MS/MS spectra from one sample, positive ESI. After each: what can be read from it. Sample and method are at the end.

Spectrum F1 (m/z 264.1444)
strong (>30%): 200.1282 [C10H18NO3+ loss of CH2O2 + H2O] 218.0838 228.1230 [C11H18NO4+ loss of 2 H2O] 246.1336 [C11H20NO5+ loss of H2O]
medium (5-30%): 84.0450 [C4H6NO+] 84.0814 [C5H10N+] 86.0970 [C5H12N+] 114.0552 [C5H8NO2+] 116.0709 [C5H10NO2+] 117.0744 120.0810 [C8H10N+] 121.0845 126.0551 [C6H8NO2+] 130.0864 [C6H12NO2+] 131.0578 132.0116 133.0320 150.0582 152.0708 [C8H10NO2+] 170.0812 [C8H12NO3+ loss of C3H10O3] 182.1178 [C10H16NO2+ loss of CH6O4] 192.0657 200.0743 218.1388 [C10H20NO4+ loss of CH2O2] 246.0484 246.0773 246.0978 264.1441 [C11H22NO6+ precursor]
-> C11H22NO6+; most likely C11H21NO6 as [M+H]+. No structure assigned. Class: Carboxylic acids and derivatives. Retention time: 23 s.
Possible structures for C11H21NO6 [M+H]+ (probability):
CC(C)CC(NCC(=O)C(O)C(O)CO)C(=O)O (18%)
not listed (82%)

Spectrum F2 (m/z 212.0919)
strong (>30%): 184.0970 [C9H14NO3+ loss of CO] 212.0911 [C10H14NO4+ precursor]
medium (5-30%): 114.0553 [C5H8NO2+ loss of C5H6O2] 124.0872 126.9557 133.0319 150.0551 [C8H8NO2+ loss of C2H6O2] 166.0977 170.0923 194.0805 195.1129
weak (<5%): 84.0814 116.0709 164.0704 166.0860 176.0703
-> The ion is C10H14NO4+. This ion alone may not settle the call. Retention time: 23 s.

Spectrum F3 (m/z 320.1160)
strong (>30%): 133.0319 [C5H9O2S+] 302.1054 [C13H20NO5S+ loss of H2O] 320.1161 [C13H22NO6S+ precursor]
medium (5-30%): 84.0814 [C5H10N+] 86.0970 [C5H12N+] 104.0533 [C4H10NS+] 116.0709 [C5H10NO2+] 190.0863 [C11H12NO2+] 208.0970 [C11H14NO3+] 226.1435 [C12H20NO3+ loss of CH2O3S] 228.0690 [C10H14NO3S+ loss of C3H8O3] 238.0891 [C12H16NO2S+ loss of CH6O4] 256.1004 [C12H18NO3S+ loss of CH2O2 + H2O] 284.0947 [C13H18NO4S+ loss of 2 H2O]
weak (<5%): 110.0716 120.0807 [C8H10N+] 128.0533 [C6H10NS+] 136.0760 [C8H10NO+] 148.0757 [C9H10NO+] 150.0582 [C5H12NO2S+] 152.0705 [C8H10NO2+] 162.0914 [C10H12NO+] 196.0787 [C10H14NOS+] 236.0918 [C12H14NO4+ loss of CH8O2S] 242.0831 272.0948 [C12H18NO4S+ loss of CH4O2] 274.1496 302.0718
-> Ion C13H22NO6S+; neutral C13H21NO6S, RDBE 4; structure open. Retention time: 25 s.

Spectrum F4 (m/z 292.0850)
strong (>30%): 97.0289 [C5H5O2+] 104.0533 [C4H10NS+] 130.0501 [C5H8NO3+] 133.0319 [C5H9O2S+] 150.0584 [C5H12NO2S+] 198.0761 [C9H12NO4+ loss of C2H6O2S] 200.0738 [C9H14NO2S+ loss of C2H4O4] 244.0818 [C10H14NO6+ loss of CH4S] 246.0793 [C10H16NO4S+ loss of CH2O2] 292.0846 [C11H18NO6S+ precursor]
medium (5-30%): 81.0341 [C5H5O+] 84.0814 [C5H10N+] 86.0969 [C5H12N+] 88.0399 [C3H6NO2+] 134.0601 [C8H8NO+] 136.0398 [C7H6NO2+] 152.0703 [C8H10NO2+] 154.0497 [C7H8NO3+] 160.0426 [C6H10NO2S+] 162.0574 170.0808 [C8H12NO3+] 178.0533 [C6H12NO3S+] 180.0656 [C9H10NO3+] 182.0636 [C9H12NOS+] 218.0844 [C9H16NO3S+ loss of C2H2O3] 226.0710 [C10H12NO5+ loss of CH6OS] 228.0681 274.0721
-> C11H18NO6S+; most likely C11H17NO6S as [M+H]+. No structure assigned. Class: Carboxylic acids and derivatives. Retention time: 25 s.
Possible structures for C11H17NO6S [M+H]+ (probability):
CSCCC(NC(=O)C(=O)CCCC(=O)O)C(=O)O (in silico) (10%)
CSCCC(NC(=O)CCCC(=O)C(=O)O)C(=O)O (in silico) (8%)
not listed (82%)

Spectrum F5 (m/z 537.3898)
strong (>30%): 84.0813 [C5H10N+] 129.1025 [C6H13N2O+] 537.3902 [C30H53N2O6+ precursor]
medium (5-30%): 130.0865 [C6H12NO2+] 147.1127 [C6H15N2O2+] 483.3569 [C27H49NO6+•] 501.3684 [C30H49N2O4+ loss of 2 H2O] 519.3788 [C30H51N2O5+ loss of H2O]
weak (<5%): 116.0702 132.0184 145.1013 161.1322 175.1113 180.1018 [C10H14NO2+] 194.8566 207.7692 211.1272 319.2428 337.2519 404.8188 410.2410
-> C30H53N2O6+; most likely C30H52N2O6 as [M+H]+. No structure assigned. Class: Steroids and steroid derivatives. Retention time: 231 s.
Possible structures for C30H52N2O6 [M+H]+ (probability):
Lys-bMCA, CC(CCC(=O)NC(CCCCN)C(=O)O)C1CCC2C3C(O)C(O)C4CC(O)CCC4(C)C3CCC12C (in silico) (7%)
Lys-CA, CC(CCC(=O)NC(CCCCN)C(=O)O)C1CCC2C3C(O)CC4CC(O)CCC4(C)C3CC(O)C12C (5%)
not listed (88%)

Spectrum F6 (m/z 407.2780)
strong (>30%): 211.1485 [C16H19+] 335.2373 [C24H31O+ loss of H8O4] 353.2477 [C24H33O2+ loss of 3 H2O] 371.2586 [C24H35O3+ loss of 2 H2O]
medium (5-30%): 95.0863 [C7H11+] 105.0706 [C8H9+] 119.0857 [C9H11+] 133.1016 [C10H13+] 145.1015 [C11H13+] 147.1176 [C11H15+] 157.1020 [C12H13+] 159.1175 [C12H15+] 169.1016 [C13H13+] 171.1172 [C13H15+] 197.1335 [C15H17+] 199.1492 [C15H19+] 202.0847 209.1334 [C16H17+] 252.1881 253.1598 253.1942 270.1976 [C19H26O+•] 271.1704 285.1872 317.2276 [C24H29+ loss of H10O5] 325.1536 341.2473 [C23H33O2+ loss of CH6O3] 389.2901
-> The ion is C24H39O5+. Class: Steroids and steroid derivatives. Retention time: 243 s.

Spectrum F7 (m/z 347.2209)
strong (>30%): 147.1173 [C11H15+] 159.1167 [C12H15+] 161.1326 [C12H17+] 253.1949 [C19H25+ loss of C2H6O4] 254.2028 [C19H26+•] 271.2059 [C19H27O+ loss of C2H4O3] 329.2113 [C21H29O3+ loss of H2O] 347.2220 [C21H31O4+ precursor]
medium (5-30%): 81.0705 [C6H9+] 91.0546 [C7H7+] 105.0704 [C8H9+] 107.0859 [C8H11+] 119.0861 [C9H11+] 131.0856 [C10H11+] 133.1013 [C10H13+] 135.1176 [C10H15+] 145.1015 [C11H13+] 149.1328 [C11H17+] 157.1014 [C12H13+] 163.1122 [C11H15O+] 185.1327 [C14H17+] 233.1170 [C14H17O3+] 255.2110 [C19H27+ loss of C2H4O4] 265.1958 [C20H25+ loss of CH6O4] 272.2139 283.2065 [C20H27O+ loss of CH2O2 + H2O] 311.1993 329.1739
-> The ion is C21H31O4+. Class: Steroids and steroid derivatives. Retention time: 245 s.

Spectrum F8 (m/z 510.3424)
strong (>30%): 120.0658 [C4H10NO3+] 456.3103 [C28H42NO4+ loss of 3 H2O] 474.3214 [C28H44NO5+ loss of 2 H2O]
medium (5-30%): 102.0554 [C4H8NO2+] 161.1325 [C12H17+] 199.1479 [C15H19+] 319.2428 337.2523 355.2633
weak (<5%): 95.0858 107.0860 145.1013 147.1168 157.1015 159.1171 [C12H15+] 185.1322 202.1075 209.1325 [C16H17+] 211.1477 [C16H19+] 213.1640 492.3344
-> C28H48NO7+; most likely C28H47NO7 as [M+H]+. No structure assigned. Class: Steroids and steroid derivatives. Retention time: 266 s.
Possible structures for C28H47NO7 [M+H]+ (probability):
Thr-bMCA, CC(O)C(NC(=O)CCC(C)C1CCC2C3C(O)C(O)C4CC(O)CCC4(C)C3CCC12C)C(=O)O (in silico) (4%)
Thr-CA, CC(O)C(NC(=O)CCC(C)C1CCC2C3C(O)CC4CC(O)CCC4(C)C3CC(O)C12C)C(=O)O (3%)
CC(CCC(=O)NC(CCO)C(=O)O)C1CCC2C3C(O)C(O)C4CC(O)CCC4(C)C3CCC12C (in silico) (3%)
not listed (90%)

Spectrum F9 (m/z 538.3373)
strong (>30%): 130.0499 [C5H8NO3+] 148.0605 [C5H10NO4+] 502.3170 [C29H44NO6+ loss of 2 H2O]
medium (5-30%): 84.0451 [C4H6NO+] 102.0554 [C4H8NO2+] 147.1170 [C11H15+] 159.1171 [C12H15+] 161.1327 [C12H17+] 199.1487 [C15H19+] 230.1024 [C10H16NO5+] 319.2422 337.2522 355.2618 484.3051 [C29H42NO5+ loss of 3 H2O]
weak (<5%): 81.0705 109.1015 [C8H13+] 145.1013 148.0038 173.1325 175.1480 185.1322 197.1326 [C15H17+] 209.1318 211.1480 [C16H19+] 213.1635 [C16H21+] 227.1429 [C16H19O+] 237.1640 413.1338
-> C29H48NO8+; most likely C29H47NO8 as [M+H]+. No structure assigned. Class: Steroids and steroid derivatives. Retention time: 267 s.

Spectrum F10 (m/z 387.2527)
strong (>30%): 333.2216 [C24H29O+ loss of 3 H2O] 351.2319 [C24H31O2+ loss of 2 H2O] 369.2423 [C24H33O3+ loss of H2O] 387.2535 [C24H35O4+ precursor]
medium (5-30%): 81.0706 93.0705 95.0860 [C7H11+] 105.0703 [C8H9+] 107.0860 [C8H11+] 131.0858 [C10H11+] 133.1012 [C10H13+] 145.1008 [C11H13+] 157.1010 [C12H13+] 159.1168 [C12H15+] 171.1173 [C13H15+] 173.1329 [C13H17+] 185.1325 [C14H17+] 195.1176 197.1316 199.1481 [C15H19+] 209.1330 [C16H17+] 227.1438 [C16H19O+] 251.1789 253.1956 [C19H25+] 315.2104 323.2377 [C23H31O+ loss of CH2O2 + H2O] 328.2351 346.2460
-> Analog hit: 3-alpha-7-beta-12-keto | CC(CCC(=O)O)C1CCC2C3C(O)CC4CC(O)CCC4(C)C3CC(=O)C12C | [M+H-2H2O]+ | delta +15.9949 | +O. That gives C24H35O4+. The link is tentative. Retention time: 270 s.

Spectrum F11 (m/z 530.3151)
strong (>30%): 124.0429 [C3H10NO2S+] 156.0768 253.1947 [C19H25+] 255.2108 [C19H27+] 271.2051 335.2371 [C24H31O+] 458.2720 [C27H40NO3S+ loss of H8O4] 476.2839 [C27H42NO4S+ loss of 3 H2O] 489.3193
medium (5-30%): 81.0706 [C6H9+] 109.1011 [C8H13+] 110.0716 159.1173 [C12H15+] 185.1320 [C14H17+] 194.0482 [C6H12NO4S+] 199.1476 [C15H19+] 211.1486 [C16H19+] 222.0796 [C8H16NO4S+] 225.1642 [C17H21+] 227.1431 [C16H19O+] 235.1486 [C18H19+] 273.2221 [C19H29O+] 283.2426 [C21H31+] 293.2275 317.2256 353.2477 [C24H33O2+] 512.2926 512.3535
-> C27H48NO7S+; most likely C27H47NO7S as [M+H]+. No structure assigned. Class: Steroids and steroid derivatives. Retention time: 273 s.

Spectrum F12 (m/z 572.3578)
strong (>30%): 136.0758 [C8H10NO+] 165.0547 [C9H9O3+] 182.0813 [C9H12NO3+]
medium (5-30%): 161.1333 [C12H17+] 319.2419 [C24H31+] 337.2523 [C24H33O+] 355.2627 [C24H35O2+] 518.3268 [C33H44NO4+ loss of 3 H2O] 536.3375 [C33H46NO5+ loss of 2 H2O]
weak (<5%): 81.0705 119.0492 121.1012 123.0445 145.1017 147.0439 [C9H7O2+] 147.1169 159.1168 [C12H15+] 173.1324 199.1480 209.1323 213.1638 264.1230 [C14H18NO4+] 490.3320
-> C33H50NO7+; most likely C33H49NO7 as [M+H]+. No structure assigned. Class: Steroids and steroid derivatives. Retention time: 282 s.

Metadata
Source: Mus musculus
Instrument: Q Exactive
This injection: health: healthy; material: feces; treatment: normal diet (control); extract: methanol-water (4:1); method: C18 reverse phase, ESI positive, Q Exactive, microflow; time: day 33; diet phase: returned to normal diet
Dataset: 09182020 Mouse diet study microflow
